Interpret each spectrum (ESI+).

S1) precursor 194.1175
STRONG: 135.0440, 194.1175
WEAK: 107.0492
The ion is C11H16NO2+. Retention 1.7 min.
Peak formulas, by exact mass: m/z 107.0492 C7H7O+ (C4H9NO lost) | m/z 135.0440 C8H7O2+ (C3H9N lost) | m/z 194.1175 C11H16NO2+ (precursor)

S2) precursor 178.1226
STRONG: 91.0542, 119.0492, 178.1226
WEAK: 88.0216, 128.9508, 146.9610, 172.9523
The ion is C11H16NO+. Retention 1.8 min.
Peak formulas, by exact mass: m/z 91.0542 C7H7+ (C4H9NO lost) | m/z 119.0492 C8H7O+ (C3H9N lost) | m/z 178.1226 C11H16NO+ (precursor)

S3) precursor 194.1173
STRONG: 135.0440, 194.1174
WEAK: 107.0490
The ion is C11H16NO2+. Retention 2.4 min.
Peak formulas, by exact mass: m/z 107.0490 C7H7O+ (C4H9NO lost) | m/z 135.0440 C8H7O2+ (C3H9N lost) | m/z 194.1174 C11H16NO2+ (precursor)

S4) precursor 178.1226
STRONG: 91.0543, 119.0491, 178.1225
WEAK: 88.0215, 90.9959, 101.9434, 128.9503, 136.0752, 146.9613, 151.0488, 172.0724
The ion is C11H16NO+. Retention 2.6 min.
Peak formulas, by exact mass: m/z 91.0543 C7H7+ (C4H9NO lost) | m/z 119.0491 C8H7O+ (C3H9N lost) | m/z 136.0752 C8H10NO+ (C3H6 lost) | m/z 178.1225 C11H16NO+ (precursor)

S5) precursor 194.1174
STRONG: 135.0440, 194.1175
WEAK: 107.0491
The ion is C11H16NO2+. Retention 3.2 min.
Peak formulas, by exact mass: m/z 107.0491 C7H7O+ (C4H9NO lost) | m/z 135.0440 C8H7O2+ (C3H9N lost) | m/z 194.1175 C11H16NO2+ (precursor)

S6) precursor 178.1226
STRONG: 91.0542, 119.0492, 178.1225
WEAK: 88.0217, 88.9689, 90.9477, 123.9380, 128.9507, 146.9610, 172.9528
The ion is C11H16NO+. Retention 3.4 min.
Peak formulas, by exact mass: m/z 91.0542 C7H7+ (C4H9NO lost) | m/z 119.0492 C8H7O+ (C3H9N lost) | m/z 178.1225 C11H16NO+ (precursor)

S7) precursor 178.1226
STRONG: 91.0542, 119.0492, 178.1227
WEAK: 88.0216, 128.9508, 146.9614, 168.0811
The ion is C11H16NO+. Retention 4.2 min.
Peak formulas, by exact mass: m/z 91.0542 C7H7+ (C4H9NO lost) | m/z 119.0492 C8H7O+ (C3H9N lost) | m/z 178.1227 C11H16NO+ (precursor)

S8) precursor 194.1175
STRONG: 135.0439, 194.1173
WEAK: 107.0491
The ion is C11H16NO2+. Retention 4.8 min.
Peak formulas, by exact mass: m/z 107.0491 C7H7O+ (C4H9NO lost) | m/z 135.0439 C8H7O2+ (C3H9N lost) | m/z 194.1173 C11H16NO2+ (precursor)

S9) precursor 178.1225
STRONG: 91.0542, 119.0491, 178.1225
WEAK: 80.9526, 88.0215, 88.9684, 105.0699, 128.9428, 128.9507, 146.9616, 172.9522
The ion is C11H16NO+. Retention 5.0 min.
Peak formulas, by exact mass: m/z 91.0542 C7H7+ (C4H9NO lost) | m/z 119.0491 C8H7O+ (C3H9N lost) | m/z 178.1225 C11H16NO+ (precursor)

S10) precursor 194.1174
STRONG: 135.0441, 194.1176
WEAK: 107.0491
The ion is C11H16NO2+. Retention 5.5 min.
Peak formulas, by exact mass: m/z 107.0491 C7H7O+ (C4H9NO lost) | m/z 135.0441 C8H7O2+ (C3H9N lost) | m/z 194.1176 C11H16NO2+ (precursor)

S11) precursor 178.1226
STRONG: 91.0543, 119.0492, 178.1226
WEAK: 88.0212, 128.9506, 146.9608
The ion is C11H16NO+. Retention 5.8 min.
Peak formulas, by exact mass: m/z 91.0543 C7H7+ (C4H9NO lost) | m/z 119.0492 C8H7O+ (C3H9N lost) | m/z 178.1226 C11H16NO+ (precursor)

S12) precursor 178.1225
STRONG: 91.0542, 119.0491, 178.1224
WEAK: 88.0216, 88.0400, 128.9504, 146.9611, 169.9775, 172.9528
The ion is C11H16NO+. Retention 6.5 min.
Peak formulas, by exact mass: m/z 91.0542 C7H7+ (C4H9NO lost) | m/z 119.0491 C8H7O+ (C3H9N lost) | m/z 178.1224 C11H16NO+ (precursor)

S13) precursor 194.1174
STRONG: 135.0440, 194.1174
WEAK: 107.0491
The ion is C11H16NO2+. Retention 7.1 min.
Peak formulas, by exact mass: m/z 107.0491 C7H7O+ (C4H9NO lost) | m/z 135.0440 C8H7O2+ (C3H9N lost) | m/z 194.1174 C11H16NO2+ (precursor)

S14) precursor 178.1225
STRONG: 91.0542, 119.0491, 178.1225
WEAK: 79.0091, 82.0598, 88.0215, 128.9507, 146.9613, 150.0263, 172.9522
The ion is C11H16NO+. Retention 7.4 min.
Peak formulas, by exact mass: m/z 91.0542 C7H7+ (C4H9NO lost) | m/z 119.0491 C8H7O+ (C3H9N lost) | m/z 178.1225 C11H16NO+ (precursor)

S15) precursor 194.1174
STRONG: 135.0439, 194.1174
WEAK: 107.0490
The ion is C11H16NO2+. Retention 7.9 min.
Peak formulas, by exact mass: m/z 107.0490 C7H7O+ (C4H9NO lost) | m/z 135.0439 C8H7O2+ (C3H9N lost) | m/z 194.1174 C11H16NO2+ (precursor)

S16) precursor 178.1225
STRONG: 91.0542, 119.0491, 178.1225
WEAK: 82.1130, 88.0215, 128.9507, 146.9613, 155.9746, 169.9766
The ion is C11H16NO+. Retention 8.1 min.
Peak formulas, by exact mass: m/z 91.0542 C7H7+ (C4H9NO lost) | m/z 119.0491 C8H7O+ (C3H9N lost) | m/z 178.1225 C11H16NO+ (precursor)

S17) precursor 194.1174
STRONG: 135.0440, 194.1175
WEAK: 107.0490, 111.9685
The ion is C11H16NO2+. Retention 8.6 min.
Peak formulas, by exact mass: m/z 107.0490 C7H7O+ (C4H9NO lost) | m/z 135.0440 C8H7O2+ (C3H9N lost) | m/z 194.1175 C11H16NO2+ (precursor)

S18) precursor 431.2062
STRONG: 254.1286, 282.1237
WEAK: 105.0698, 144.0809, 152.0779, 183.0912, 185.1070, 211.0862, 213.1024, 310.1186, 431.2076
[M+H]+ of C25H26N4O3; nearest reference CC(C(=O)NCCc1ccccc1)N1C(=O)N2CCc3c([nH]c4ccccc34)C2(C)C1=O, or a close isomer. The isomer CC(NC(=O)C(C)N1C(=O)N2CCc3c([nH]c4ccccc34)C2(C)C1=O)c1ccccc1 fits about as well. Belongs to Carboxylic acids and derivatives. Retention 8.8 min.
Peak formulas, by exact mass: m/z 105.0698 C8H9+ | m/z 144.0809 C10H10N+ | m/z 183.0912 C12H11N2+ | m/z 185.1070 C12H13N2+ | m/z 211.0862 C13H11N2O+ | m/z 213.1024 C13H13N2O+ | m/z 254.1286 C15H16N3O+ | m/z 282.1237 C16H16N3O2+ | m/z 431.2076 C25H27N4O3+ (precursor)

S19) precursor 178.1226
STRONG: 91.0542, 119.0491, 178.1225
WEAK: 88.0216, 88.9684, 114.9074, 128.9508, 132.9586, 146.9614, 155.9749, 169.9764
The ion is C11H16NO+. Retention 8.9 min.
Peak formulas, by exact mass: m/z 91.0542 C7H7+ (C4H9NO lost) | m/z 119.0491 C8H7O+ (C3H9N lost) | m/z 178.1225 C11H16NO+ (precursor)

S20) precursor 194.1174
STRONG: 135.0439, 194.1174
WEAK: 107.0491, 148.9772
The ion is C11H16NO2+. Retention 9.4 min.
Peak formulas, by exact mass: m/z 107.0491 C7H7O+ (C4H9NO lost) | m/z 135.0439 C8H7O2+ (C3H9N lost) | m/z 194.1174 C11H16NO2+ (precursor)

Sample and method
Instrument: Q Exactive
Preparation in this study: Natural products mixture analysed on a Q Exactive with a 10 cm C18 column.
Study design: A mixture of natural products from the NIH collection was analysed by LC-MS on a Q Exactive.
Method: Q Exactive, C18 column 10 cm
Material: NIH natural products mixture
Data set: NIH NP mixture UV
MassIVE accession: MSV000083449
